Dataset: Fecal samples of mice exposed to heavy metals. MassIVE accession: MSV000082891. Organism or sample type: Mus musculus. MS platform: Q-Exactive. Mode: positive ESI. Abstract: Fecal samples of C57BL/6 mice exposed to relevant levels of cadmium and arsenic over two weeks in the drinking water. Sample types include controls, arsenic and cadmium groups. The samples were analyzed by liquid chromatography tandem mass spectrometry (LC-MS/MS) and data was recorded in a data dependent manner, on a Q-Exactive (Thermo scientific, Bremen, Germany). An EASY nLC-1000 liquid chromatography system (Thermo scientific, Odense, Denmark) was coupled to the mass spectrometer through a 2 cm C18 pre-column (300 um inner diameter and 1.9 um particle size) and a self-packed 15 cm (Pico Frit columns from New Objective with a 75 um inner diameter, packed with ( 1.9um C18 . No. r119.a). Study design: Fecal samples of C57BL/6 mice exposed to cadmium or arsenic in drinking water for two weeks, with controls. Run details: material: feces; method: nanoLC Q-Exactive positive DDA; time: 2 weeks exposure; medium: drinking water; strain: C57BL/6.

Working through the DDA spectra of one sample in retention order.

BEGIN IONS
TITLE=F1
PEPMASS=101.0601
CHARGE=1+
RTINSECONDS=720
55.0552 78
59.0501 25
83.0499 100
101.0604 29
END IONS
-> Likely formula C5H8O2 ([M+H]+, ion C5H9O2+). Class: Lactones.
Peak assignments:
  m/z 101.0604 C5H9O2+ (precursor)
  m/z 83.0499 C5H7O+ (H2O lost)
  m/z 59.0501 C3H7O+ (C2H2O lost)
  m/z 55.0552 C4H7+ (CH2O2 lost)
Chance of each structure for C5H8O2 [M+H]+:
  0.47 5-valerolactone, O=C1CCCCO1
  0.09 pent-2-enoic acid, CCC=CC(=O)O
  0.05 4-ethyloxetan-2-one, CCC1CC(=O)O1
  0.39 something else

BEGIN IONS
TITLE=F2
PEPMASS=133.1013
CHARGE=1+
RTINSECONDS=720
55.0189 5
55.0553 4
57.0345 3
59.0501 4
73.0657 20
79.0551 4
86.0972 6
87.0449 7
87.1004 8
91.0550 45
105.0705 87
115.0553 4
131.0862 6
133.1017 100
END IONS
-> Composition C10H13+; not identified further.
Peak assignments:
  m/z 133.1017 C10H13+ (precursor)
  m/z 105.0705 C8H9+ (C2H4 lost)
  m/z 91.0550 C7H7+ (C3H6 lost)
  m/z 79.0551 C6H7+ (C4H6 lost)
  m/z 55.0553 C4H7+ (C6H6 lost)

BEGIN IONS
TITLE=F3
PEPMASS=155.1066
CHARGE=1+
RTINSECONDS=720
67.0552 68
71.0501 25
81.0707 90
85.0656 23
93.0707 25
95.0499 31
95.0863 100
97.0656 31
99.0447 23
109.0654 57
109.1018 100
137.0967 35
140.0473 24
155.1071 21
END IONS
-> Likely formula C9H14O2 ([M+H]+, ion C9H15O2+).
Peak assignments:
  m/z 155.1071 C9H15O2+ (precursor)
  m/z 137.0967 C9H13O+ (H2O lost)
  m/z 109.1018 C8H13+ (CH2O2 lost)
  m/z 109.0654 C7H9O+ (C2H6O lost)
  m/z 99.0447 C5H7O2+ (C4H8 lost)
  m/z 97.0656 C6H9O+ (C3H6O lost)
  m/z 95.0863 C7H11+ (C2H4O2 lost)
  m/z 95.0499 C6H7O+ (C3H8O lost)
  m/z 93.0707 C7H9+ (C2H6O2 lost)
  m/z 85.0656 C5H9O+ (C4H6O lost)
  m/z 81.0707 C6H9+ (C3H6O2 lost)
  m/z 71.0501 C4H7O+ (C5H8O lost)
  m/z 67.0552 C5H7+ (C4H8O2 lost)
Chance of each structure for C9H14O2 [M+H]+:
  0.21 5-pent-1-enyloxolan-2-one, CCCC=CC1CCC(=O)O1
  0.79 something else

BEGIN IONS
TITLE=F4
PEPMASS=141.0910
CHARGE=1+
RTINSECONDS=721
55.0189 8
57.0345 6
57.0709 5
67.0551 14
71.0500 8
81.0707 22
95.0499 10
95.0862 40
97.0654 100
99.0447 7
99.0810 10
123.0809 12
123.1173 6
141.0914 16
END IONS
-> Composition C8H13O2+; not identified further.
Peak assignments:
  m/z 141.0914 C8H13O2+ (precursor)
  m/z 123.0809 C8H11O+ (H2O lost)
  m/z 99.0810 C6H11O+ (C2H2O lost)
  m/z 99.0447 C5H7O2+ (C3H6 lost)
  m/z 97.0654 C6H9O+ (C2H4O lost)
  m/z 95.0862 C7H11+ (CH2O2 lost)
  m/z 95.0499 C6H7O+ (C2H6O lost)
  m/z 81.0707 C6H9+ (C2H4O2 lost)
  m/z 71.0500 C4H7O+ (C4H6O lost)
  m/z 67.0551 C5H7+ (C3H6O2 lost)
  m/z 57.0709 C4H9+ (C4H4O2 lost)
  m/z 57.0345 C3H5O+ (C5H8O lost)
  m/z 55.0189 C3H3O+ (C5H10O lost)

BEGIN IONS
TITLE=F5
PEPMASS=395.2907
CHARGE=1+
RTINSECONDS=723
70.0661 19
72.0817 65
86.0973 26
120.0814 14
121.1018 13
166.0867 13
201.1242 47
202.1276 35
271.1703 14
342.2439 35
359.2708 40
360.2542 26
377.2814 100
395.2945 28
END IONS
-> Likely formula C22H38N2O4 ([M+H]+, ion C22H39N2O4+).
Peak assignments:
  m/z 395.2945 C22H39N2O4+ (precursor)
  m/z 377.2814 C22H37N2O3+ (H2O lost)
  m/z 360.2542 C22H34NO3+ (H2O + NH3 lost)
  m/z 359.2708 C22H35N2O2+ (2 H2O lost)
  m/z 342.2439 C22H32NO2+ (2 H2O + NH3 lost)
  m/z 201.1242 C9H17N2O3+
  m/z 166.0867 C9H12NO2+
  m/z 121.1018 C9H13+
  m/z 120.0814 C8H10N+
  m/z 86.0973 C5H12N+
  m/z 72.0817 C4H10N+
  m/z 70.0661 C4H8N+

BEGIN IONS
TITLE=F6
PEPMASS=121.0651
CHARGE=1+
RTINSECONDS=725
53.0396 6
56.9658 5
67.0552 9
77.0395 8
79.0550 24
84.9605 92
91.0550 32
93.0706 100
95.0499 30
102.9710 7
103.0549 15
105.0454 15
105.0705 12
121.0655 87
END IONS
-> Composition C8H9O+; not identified further.
Peak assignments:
  m/z 121.0655 C8H9O+ (precursor)
  m/z 103.0549 C8H7+ (H2O lost)
  m/z 95.0499 C6H7O+ (C2H2 lost)
  m/z 93.0706 C7H9+ (CO lost)
  m/z 91.0550 C7H7+ (CH2O lost)
  m/z 79.0550 C6H7+ (C2H2O lost)
  m/z 77.0395 C6H5+ (C2H4O lost)
  m/z 67.0552 C5H7+ (C3H2O lost)
  m/z 53.0396 C4H5+ (C4H4O lost)

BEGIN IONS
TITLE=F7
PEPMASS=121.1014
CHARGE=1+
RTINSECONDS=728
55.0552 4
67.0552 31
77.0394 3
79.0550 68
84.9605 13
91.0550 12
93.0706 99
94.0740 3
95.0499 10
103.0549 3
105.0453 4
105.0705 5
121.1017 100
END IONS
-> Composition C9H13+; not identified further.
Peak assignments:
  m/z 121.1017 C9H13+ (precursor)
  m/z 105.0705 C8H9+ (CH4 lost)
  m/z 93.0706 C7H9+ (C2H4 lost)
  m/z 91.0550 C7H7+ (C2H6 lost)
  m/z 79.0550 C6H7+ (C3H6 lost)
  m/z 67.0552 C5H7+ (C4H6 lost)

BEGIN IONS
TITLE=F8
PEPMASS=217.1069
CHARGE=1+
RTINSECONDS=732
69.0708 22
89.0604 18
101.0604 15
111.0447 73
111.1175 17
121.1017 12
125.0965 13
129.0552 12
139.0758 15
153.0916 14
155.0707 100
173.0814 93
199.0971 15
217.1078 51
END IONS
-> Composition C10H17O5+; not identified further.
Peak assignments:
  m/z 217.1078 C10H17O5+ (precursor)
  m/z 199.0971 C10H15O4+ (H2O lost)
  m/z 173.0814 C8H13O4+ (C2H4O lost)
  m/z 155.0707 C8H11O3+ (C2H6O2 lost)
  m/z 153.0916 C9H13O2+ (CH2O2 + H2O lost)
  m/z 139.0758 C8H11O2+ (C2H6O3 lost)
  m/z 129.0552 C6H9O3+ (C4H8O2 lost)
  m/z 125.0965 C8H13O+ (C2H4O4 lost)
  m/z 121.1017 C9H13+ (CH4O5 lost)
  m/z 111.1175 C8H15+
  m/z 111.0447 C6H7O2+
  m/z 101.0604 C5H9O2+
  m/z 89.0604 C4H9O2+
  m/z 69.0708 C5H9+
Chance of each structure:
  0.30 Lactone G (AA-DEG), O=C1CCCCC(=O)OCCOCCO1 as [M+H]+
  0.10 bis(2-hydroxyethyl) hexanedioate, O=C(CCCCC(=O)OCCO)OCCO as [M+H-H2O]+
  0.09 6-[2-(2-hydroxyethoxy)ethoxy]-6-oxohexanoic acid, O=C(O)CCCCC(=O)OCCOCCO as [M+H-H2O]+
  0.51 something else

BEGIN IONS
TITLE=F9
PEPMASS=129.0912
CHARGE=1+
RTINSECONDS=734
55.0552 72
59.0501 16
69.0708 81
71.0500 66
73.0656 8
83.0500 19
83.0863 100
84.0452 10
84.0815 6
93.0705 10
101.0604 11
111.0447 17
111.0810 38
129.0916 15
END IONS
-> Likely formula C7H12O2 ([M+H]+, ion C7H13O2+).
Peak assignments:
  m/z 129.0916 C7H13O2+ (precursor)
  m/z 111.0810 C7H11O+ (H2O lost)
  m/z 101.0604 C5H9O2+ (C2H4 lost)
  m/z 93.0705 C7H9+ (2 H2O lost)
  m/z 83.0863 C6H11+ (CH2O2 lost)
  m/z 83.0500 C5H7O+ (C2H6O lost)
  m/z 73.0656 C4H9O+ (C3H4O lost)
  m/z 71.0500 C4H7O+ (C3H6O lost)
  m/z 69.0708 C5H9+ (C2H4O2 lost)
  m/z 59.0501 C3H7O+ (C4H6O lost)
  m/z 55.0552 C4H7+ (C3H6O2 lost)

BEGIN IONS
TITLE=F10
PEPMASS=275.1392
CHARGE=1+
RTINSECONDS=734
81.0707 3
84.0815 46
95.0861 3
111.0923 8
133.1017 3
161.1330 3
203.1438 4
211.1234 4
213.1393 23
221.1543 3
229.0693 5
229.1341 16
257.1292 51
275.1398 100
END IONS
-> Ion formula probably C15H19N2O3+.
Peak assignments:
  m/z 275.1398 C15H19N2O3+ (precursor)
  m/z 257.1292 C15H17N2O2+ (H2O lost)
  m/z 229.1341 C14H17N2O+ (CH2O2 lost)
  m/z 213.1393 C14H17N2+ (CH2O3 lost)
  m/z 211.1234 C14H15N2+ (CH2O2 + H2O lost)
  m/z 203.1438 C14H19O+ (CN2O2 lost)
  m/z 161.1330 C12H17+
  m/z 133.1017 C10H13+
  m/z 111.0923 C6H11N2+
  m/z 95.0861 C7H11+
  m/z 84.0815 C5H10N+
  m/z 81.0707 C6H9+

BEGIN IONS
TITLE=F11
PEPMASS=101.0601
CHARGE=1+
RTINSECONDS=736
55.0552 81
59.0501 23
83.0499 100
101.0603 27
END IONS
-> Likely formula C5H8O2 ([M+H]+, ion C5H9O2+). Class: Lactones.
Peak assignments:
  m/z 101.0603 C5H9O2+ (precursor)
  m/z 83.0499 C5H7O+ (H2O lost)
  m/z 59.0501 C3H7O+ (C2H2O lost)
  m/z 55.0552 C4H7+ (CH2O2 lost)
Chance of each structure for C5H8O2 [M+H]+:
  0.47 5-valerolactone, O=C1CCCCO1
  0.09 pent-2-enoic acid, CCC=CC(=O)O
  0.05 4-ethyloxetan-2-one, CCC1CC(=O)O1
  0.39 something else

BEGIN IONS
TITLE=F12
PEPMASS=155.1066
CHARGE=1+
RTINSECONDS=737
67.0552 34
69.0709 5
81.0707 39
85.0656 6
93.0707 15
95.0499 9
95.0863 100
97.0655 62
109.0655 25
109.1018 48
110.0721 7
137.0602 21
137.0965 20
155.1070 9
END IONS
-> Likely formula C9H14O2 ([M+H]+, ion C9H15O2+).
Peak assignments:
  m/z 155.1070 C9H15O2+ (precursor)
  m/z 137.0965 C9H13O+ (H2O lost)
  m/z 109.1018 C8H13+ (CH2O2 lost)
  m/z 109.0655 C7H9O+ (C2H6O lost)
  m/z 97.0655 C6H9O+ (C3H6O lost)
  m/z 95.0863 C7H11+ (C2H4O2 lost)
  m/z 95.0499 C6H7O+ (C3H8O lost)
  m/z 93.0707 C7H9+ (C2H6O2 lost)
  m/z 85.0656 C5H9O+ (C4H6O lost)
  m/z 81.0707 C6H9+ (C3H6O2 lost)
  m/z 69.0709 C5H9+ (C4H6O2 lost)
  m/z 67.0552 C5H7+ (C4H8O2 lost)

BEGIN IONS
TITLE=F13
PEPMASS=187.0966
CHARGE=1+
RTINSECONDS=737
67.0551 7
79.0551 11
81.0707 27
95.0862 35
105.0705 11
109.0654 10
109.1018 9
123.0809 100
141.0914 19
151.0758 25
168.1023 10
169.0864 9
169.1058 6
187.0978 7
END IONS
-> Likely formula C9H14O4 ([M+H]+, ion C9H15O4+).
Peak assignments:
  m/z 187.0978 C9H15O4+ (precursor)
  m/z 169.0864 C9H13O3+ (H2O lost)
  m/z 151.0758 C9H11O2+ (2 H2O lost)
  m/z 141.0914 C8H13O2+ (CH2O2 lost)
  m/z 123.0809 C8H11O+ (CH2O2 + H2O lost)
  m/z 109.1018 C8H13+ (CH2O4 lost)
  m/z 109.0654 C7H9O+ (C2H6O3 lost)
  m/z 105.0705 C8H9+ (CH6O4 lost)
  m/z 95.0862 C7H11+ (C2H4O4 lost)
  m/z 81.0707 C6H9+
  m/z 79.0551 C6H7+
  m/z 67.0551 C5H7+

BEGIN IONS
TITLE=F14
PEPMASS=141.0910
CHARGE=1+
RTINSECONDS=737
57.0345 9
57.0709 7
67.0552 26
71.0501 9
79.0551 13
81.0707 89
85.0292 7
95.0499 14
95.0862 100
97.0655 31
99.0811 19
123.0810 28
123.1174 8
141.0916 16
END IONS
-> Composition C8H13O2+; not identified further.
Peak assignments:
  m/z 141.0916 C8H13O2+ (precursor)
  m/z 123.0810 C8H11O+ (H2O lost)
  m/z 99.0811 C6H11O+ (C2H2O lost)
  m/z 97.0655 C6H9O+ (C2H4O lost)
  m/z 95.0862 C7H11+ (CH2O2 lost)
  m/z 95.0499 C6H7O+ (C2H6O lost)
  m/z 85.0292 C4H5O2+ (C4H8 lost)
  m/z 81.0707 C6H9+ (C2H4O2 lost)
  m/z 79.0551 C6H7+ (C2H6O2 lost)
  m/z 71.0501 C4H7O+ (C4H6O lost)
  m/z 67.0552 C5H7+ (C3H6O2 lost)
  m/z 57.0709 C4H9+ (C4H4O2 lost)
  m/z 57.0345 C3H5O+ (C5H8O lost)

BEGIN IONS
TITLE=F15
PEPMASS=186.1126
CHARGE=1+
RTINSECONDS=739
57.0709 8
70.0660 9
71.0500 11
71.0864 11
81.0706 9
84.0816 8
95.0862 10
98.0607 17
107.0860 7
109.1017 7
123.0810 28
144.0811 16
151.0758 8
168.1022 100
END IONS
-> Composition C9H16NO3+; not identified further.
Peak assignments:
  m/z 168.1022 C9H14NO2+ (H2O lost)
  m/z 151.0758 C9H11O2+ (H2O + NH3 lost)
  m/z 123.0810 C8H11O+ (CH5NO2 lost)
  m/z 109.1017 C8H13+ (CH3NO3 lost)
  m/z 107.0860 C8H11+ (CH5NO3 lost)
  m/z 98.0607 C5H8NO+ (C4H8O2 lost)
  m/z 95.0862 C7H11+ (C2H5NO3 lost)
  m/z 84.0816 C5H10N+
  m/z 81.0706 C6H9+
  m/z 71.0864 C5H11+
  m/z 71.0500 C4H7O+
  m/z 70.0660 C4H8N+
  m/z 57.0709 C4H9+

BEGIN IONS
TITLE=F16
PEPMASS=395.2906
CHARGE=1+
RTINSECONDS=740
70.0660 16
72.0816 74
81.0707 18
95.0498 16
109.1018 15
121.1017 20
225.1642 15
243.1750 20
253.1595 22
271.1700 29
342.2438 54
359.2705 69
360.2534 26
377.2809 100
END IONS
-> Likely formula C22H38N2O4 ([M+H]+, ion C22H39N2O4+).
Peak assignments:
  m/z 377.2809 C22H37N2O3+ (H2O lost)
  m/z 359.2705 C22H35N2O2+ (2 H2O lost)
  m/z 342.2438 C22H32NO2+ (2 H2O + NH3 lost)
  m/z 121.1017 C9H13+
  m/z 109.1018 C8H13+
  m/z 95.0498 C6H7O+
  m/z 81.0707 C6H9+
  m/z 72.0816 C4H10N+
  m/z 70.0660 C4H8N+

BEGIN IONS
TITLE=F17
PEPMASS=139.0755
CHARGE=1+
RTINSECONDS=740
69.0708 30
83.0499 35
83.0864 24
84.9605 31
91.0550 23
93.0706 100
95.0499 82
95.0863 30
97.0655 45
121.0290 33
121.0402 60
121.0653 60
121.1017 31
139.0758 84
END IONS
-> Composition C8H11O2+; not identified further.
Peak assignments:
  m/z 139.0758 C8H11O2+ (precursor)
  m/z 121.0653 C8H9O+ (H2O lost)
  m/z 97.0655 C6H9O+ (C2H2O lost)
  m/z 95.0863 C7H11+ (CO2 lost)
  m/z 95.0499 C6H7O+ (C2H4O lost)
  m/z 93.0706 C7H9+ (CH2O2 lost)
  m/z 91.0550 C7H7+ (CH4O2 lost)
  m/z 83.0864 C6H11+ (C2O2 lost)
  m/z 83.0499 C5H7O+ (C3H4O lost)
  m/z 69.0708 C5H9+ (C3H2O2 lost)

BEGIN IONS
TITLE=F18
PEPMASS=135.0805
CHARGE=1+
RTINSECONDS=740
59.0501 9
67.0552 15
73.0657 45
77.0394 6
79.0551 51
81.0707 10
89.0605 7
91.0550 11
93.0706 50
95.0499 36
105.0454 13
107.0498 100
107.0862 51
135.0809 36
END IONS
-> Composition C9H11O+; not identified further.
Peak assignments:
  m/z 135.0809 C9H11O+ (precursor)
  m/z 107.0862 C8H11+ (CO lost)
  m/z 107.0498 C7H7O+ (C2H4 lost)
  m/z 95.0499 C6H7O+ (C3H4 lost)
  m/z 93.0706 C7H9+ (C2H2O lost)
  m/z 91.0550 C7H7+ (C2H4O lost)
  m/z 81.0707 C6H9+ (C3H2O lost)
  m/z 79.0551 C6H7+ (C3H4O lost)
  m/z 77.0394 C6H5+ (C3H6O lost)
  m/z 67.0552 C5H7+ (C4H4O lost)
  m/z 59.0501 C3H7O+ (C6H4 lost)

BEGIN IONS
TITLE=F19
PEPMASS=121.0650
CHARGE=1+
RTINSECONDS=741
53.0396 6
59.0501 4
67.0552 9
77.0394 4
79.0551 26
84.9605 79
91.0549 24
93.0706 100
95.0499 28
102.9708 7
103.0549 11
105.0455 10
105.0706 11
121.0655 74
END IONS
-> Composition C8H9O+; not identified further.
Peak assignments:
  m/z 121.0655 C8H9O+ (precursor)
  m/z 103.0549 C8H7+ (H2O lost)
  m/z 95.0499 C6H7O+ (C2H2 lost)
  m/z 93.0706 C7H9+ (CO lost)
  m/z 91.0549 C7H7+ (CH2O lost)
  m/z 79.0551 C6H7+ (C2H2O lost)
  m/z 67.0552 C5H7+ (C3H2O lost)
  m/z 53.0396 C4H5+ (C4H4O lost)

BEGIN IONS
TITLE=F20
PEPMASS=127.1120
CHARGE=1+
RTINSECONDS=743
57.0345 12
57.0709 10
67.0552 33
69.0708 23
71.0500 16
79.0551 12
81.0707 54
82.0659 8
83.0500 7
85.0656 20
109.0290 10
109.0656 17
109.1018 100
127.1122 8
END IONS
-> Likely formula C8H14O ([M+H]+, ion C8H15O+).
Peak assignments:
  m/z 127.1122 C8H15O+ (precursor)
  m/z 109.1018 C8H13+ (H2O lost)
  m/z 85.0656 C5H9O+ (C3H6 lost)
  m/z 83.0500 C5H7O+ (C3H8 lost)
  m/z 81.0707 C6H9+ (C2H6O lost)
  m/z 79.0551 C6H7+ (C2H8O lost)
  m/z 71.0500 C4H7O+ (C4H8 lost)
  m/z 69.0708 C5H9+ (C3H6O lost)
  m/z 67.0552 C5H7+ (C3H8O lost)
  m/z 57.0709 C4H9+ (C4H6O lost)
  m/z 57.0345 C3H5O+ (C5H10 lost)

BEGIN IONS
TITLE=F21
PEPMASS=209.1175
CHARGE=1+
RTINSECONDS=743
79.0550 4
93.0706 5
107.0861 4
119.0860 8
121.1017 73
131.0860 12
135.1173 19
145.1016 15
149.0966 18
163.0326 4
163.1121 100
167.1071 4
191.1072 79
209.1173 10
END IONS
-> Composition C12H17O3+; not identified further.
Peak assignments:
  m/z 209.1173 C12H17O3+ (precursor)
  m/z 191.1072 C12H15O2+ (H2O lost)
  m/z 163.1121 C11H15O+ (CH2O2 lost)
  m/z 149.0966 C10H13O+ (C2H4O2 lost)
  m/z 145.1016 C11H13+ (CH2O2 + H2O lost)
  m/z 135.1173 C10H15+ (C2H2O3 lost)
  m/z 131.0860 C10H11+ (C2H6O3 lost)
  m/z 121.1017 C9H13+ (C3H4O3 lost)
  m/z 119.0860 C9H11+ (C3H6O3 lost)
  m/z 107.0861 C8H11+
  m/z 93.0706 C7H9+
  m/z 79.0550 C6H7+

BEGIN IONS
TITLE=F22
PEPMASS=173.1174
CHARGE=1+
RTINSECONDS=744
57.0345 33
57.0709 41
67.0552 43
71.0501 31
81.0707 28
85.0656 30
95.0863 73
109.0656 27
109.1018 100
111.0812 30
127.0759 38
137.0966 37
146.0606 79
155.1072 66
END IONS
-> Likely formula C9H16O3 ([M+H]+, ion C9H17O3+).
Peak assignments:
  m/z 155.1072 C9H15O2+ (H2O lost)
  m/z 137.0966 C9H13O+ (2 H2O lost)
  m/z 127.0759 C7H11O2+ (C2H6O lost)
  m/z 111.0812 C7H11O+ (C2H6O2 lost)
  m/z 109.1018 C8H13+ (CH2O2 + H2O lost)
  m/z 109.0656 C7H9O+ (C2H8O2 lost)
  m/z 95.0863 C7H11+ (C2H6O3 lost)
  m/z 85.0656 C5H9O+ (C4H8O2 lost)
  m/z 81.0707 C6H9+ (C3H8O3 lost)
  m/z 71.0501 C4H7O+
  m/z 67.0552 C5H7+
  m/z 57.0709 C4H9+
  m/z 57.0345 C3H5O+

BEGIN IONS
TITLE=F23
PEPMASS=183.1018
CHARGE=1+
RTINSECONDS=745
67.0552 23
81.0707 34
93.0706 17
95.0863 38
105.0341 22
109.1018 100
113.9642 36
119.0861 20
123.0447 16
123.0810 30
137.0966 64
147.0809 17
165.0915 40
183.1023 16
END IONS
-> Composition C10H15O3+; not identified further.
Peak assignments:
  m/z 183.1023 C10H15O3+ (precursor)
  m/z 165.0915 C10H13O2+ (H2O lost)
  m/z 147.0809 C10H11O+ (2 H2O lost)
  m/z 137.0966 C9H13O+ (CH2O2 lost)
  m/z 123.0810 C8H11O+ (C2H4O2 lost)
  m/z 123.0447 C7H7O2+ (C3H8O lost)
  m/z 119.0861 C9H11+ (CH2O2 + H2O lost)
  m/z 109.1018 C8H13+ (C2H2O3 lost)
  m/z 105.0341 C7H5O+ (C3H10O2 lost)
  m/z 95.0863 C7H11+ (C3H4O3 lost)
  m/z 93.0706 C7H9+ (C3H6O3 lost)
  m/z 81.0707 C6H9+
  m/z 67.0552 C5H7+

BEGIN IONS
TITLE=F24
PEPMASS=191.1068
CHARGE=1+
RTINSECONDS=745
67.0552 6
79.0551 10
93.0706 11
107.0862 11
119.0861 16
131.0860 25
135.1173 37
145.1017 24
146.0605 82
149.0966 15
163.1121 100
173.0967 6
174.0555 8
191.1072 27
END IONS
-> Composition C12H15O2+; not identified further.
Peak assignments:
  m/z 191.1072 C12H15O2+ (precursor)
  m/z 173.0967 C12H13O+ (H2O lost)
  m/z 163.1121 C11H15O+ (CO lost)
  m/z 149.0966 C10H13O+ (C2H2O lost)
  m/z 145.1017 C11H13+ (CH2O2 lost)
  m/z 135.1173 C10H15+ (C2O2 lost)
  m/z 131.0860 C10H11+ (C2H4O2 lost)
  m/z 119.0861 C9H11+ (C3H4O2 lost)
  m/z 107.0862 C8H11+ (C4H4O2 lost)
  m/z 93.0706 C7H9+ (C5H6O2 lost)
  m/z 79.0551 C6H7+
  m/z 67.0552 C5H7+

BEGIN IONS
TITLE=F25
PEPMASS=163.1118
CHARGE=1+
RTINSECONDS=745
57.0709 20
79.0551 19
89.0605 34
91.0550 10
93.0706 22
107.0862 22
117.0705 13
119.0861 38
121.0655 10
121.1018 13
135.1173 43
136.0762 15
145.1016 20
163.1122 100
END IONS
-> Composition C11H15O+; not identified further.
Peak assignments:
  m/z 163.1122 C11H15O+ (precursor)
  m/z 145.1016 C11H13+ (H2O lost)
  m/z 135.1173 C10H15+ (CO lost)
  m/z 121.1018 C9H13+ (C2H2O lost)
  m/z 121.0655 C8H9O+ (C3H6 lost)
  m/z 119.0861 C9H11+ (C2H4O lost)
  m/z 117.0705 C9H9+ (C2H6O lost)
  m/z 107.0862 C8H11+ (C3H4O lost)
  m/z 93.0706 C7H9+ (C4H6O lost)
  m/z 91.0550 C7H7+ (C4H8O lost)
  m/z 79.0551 C6H7+ (C5H8O lost)
  m/z 57.0709 C4H9+

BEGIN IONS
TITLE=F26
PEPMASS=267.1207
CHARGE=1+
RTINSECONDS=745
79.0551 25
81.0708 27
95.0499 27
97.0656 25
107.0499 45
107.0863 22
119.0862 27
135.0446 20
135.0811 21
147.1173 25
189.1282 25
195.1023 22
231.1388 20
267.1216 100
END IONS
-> Composition C12H20NaO5+; not identified further. This ion alone may not settle the call.
Peak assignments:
  m/z 267.1216 C12H20NaO5+ (precursor)
  m/z 195.1023 C11H15O3+ (CH5NaO2 lost)
  m/z 147.1173 C11H15+
  m/z 135.0811 C9H11O+
  m/z 135.0446 C8H7O2+
  m/z 119.0862 C9H11+
  m/z 107.0863 C8H11+
  m/z 107.0499 C7H7O+
  m/z 97.0656 C6H9O+
  m/z 95.0499 C6H7O+
  m/z 81.0708 C6H9+
  m/z 79.0551 C6H7+

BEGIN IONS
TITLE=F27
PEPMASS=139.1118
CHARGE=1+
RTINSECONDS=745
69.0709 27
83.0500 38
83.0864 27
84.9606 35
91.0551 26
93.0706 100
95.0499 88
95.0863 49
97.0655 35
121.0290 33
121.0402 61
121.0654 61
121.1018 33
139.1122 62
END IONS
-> Composition C9H15O+; not identified further.
Peak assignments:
  m/z 139.1122 C9H15O+ (precursor)
  m/z 121.1018 C9H13+ (H2O lost)
  m/z 97.0655 C6H9O+ (C3H6 lost)
  m/z 95.0863 C7H11+ (C2H4O lost)
  m/z 95.0499 C6H7O+ (C3H8 lost)
  m/z 93.0706 C7H9+ (C2H6O lost)
  m/z 91.0551 C7H7+ (C2H8O lost)
  m/z 83.0864 C6H11+ (C3H4O lost)
  m/z 83.0500 C5H7O+ (C4H8 lost)
  m/z 69.0709 C5H9+ (C4H6O lost)

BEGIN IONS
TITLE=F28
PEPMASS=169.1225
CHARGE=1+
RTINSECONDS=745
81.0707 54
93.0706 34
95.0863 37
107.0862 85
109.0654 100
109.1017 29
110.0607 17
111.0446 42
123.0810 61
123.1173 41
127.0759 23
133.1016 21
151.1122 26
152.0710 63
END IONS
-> Likely formula C10H16O2 ([M+H]+, ion C10H17O2+).
Peak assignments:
  m/z 151.1122 C10H15O+ (H2O lost)
  m/z 133.1016 C10H13+ (2 H2O lost)
  m/z 127.0759 C7H11O2+ (C3H6 lost)
  m/z 123.1173 C9H15+ (CH2O2 lost)
  m/z 123.0810 C8H11O+ (C2H6O lost)
  m/z 111.0446 C6H7O2+ (C4H10 lost)
  m/z 109.1017 C8H13+ (C2H4O2 lost)
  m/z 109.0654 C7H9O+ (C3H8O lost)
  m/z 107.0862 C8H11+ (C2H6O2 lost)
  m/z 95.0863 C7H11+ (C3H6O2 lost)
  m/z 93.0706 C7H9+ (C3H8O2 lost)
  m/z 81.0707 C6H9+ (C4H8O2 lost)
Chance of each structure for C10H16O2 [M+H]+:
  0.11 diosphenol, CC1=C(O)C(=O)C(C(C)C)CC1
  0.05 Geranic acid, CC(C)=CCCC(C)=CC(=O)O
  0.04 Massoia lactone, CCCCCC1CC=CC(=O)O1
  0.80 something else

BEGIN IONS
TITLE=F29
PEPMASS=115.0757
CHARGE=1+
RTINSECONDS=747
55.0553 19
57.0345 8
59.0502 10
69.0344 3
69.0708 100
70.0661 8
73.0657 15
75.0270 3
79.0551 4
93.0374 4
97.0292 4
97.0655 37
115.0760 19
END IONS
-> Likely formula C6H10O2 ([M+H]+, ion C6H11O2+). Class: Lactones.
Peak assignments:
  m/z 115.0760 C6H11O2+ (precursor)
  m/z 97.0655 C6H9O+ (H2O lost)
  m/z 73.0657 C4H9O+ (C2H2O lost)
  m/z 69.0708 C5H9+ (CH2O2 lost)
  m/z 59.0502 C3H7O+ (C3H4O lost)
  m/z 57.0345 C3H5O+ (C3H6O lost)
  m/z 55.0553 C4H7+ (C2H4O2 lost)

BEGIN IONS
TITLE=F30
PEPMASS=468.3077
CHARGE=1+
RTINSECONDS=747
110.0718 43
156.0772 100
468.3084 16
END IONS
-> Composition C24H42N3O6+; not identified further. Class: Carboxylic acids and derivatives.
Peak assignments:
  m/z 468.3084 C24H42N3O6+ (precursor)
  m/z 156.0772 C6H10N3O2+
  m/z 110.0718 C5H8N3+
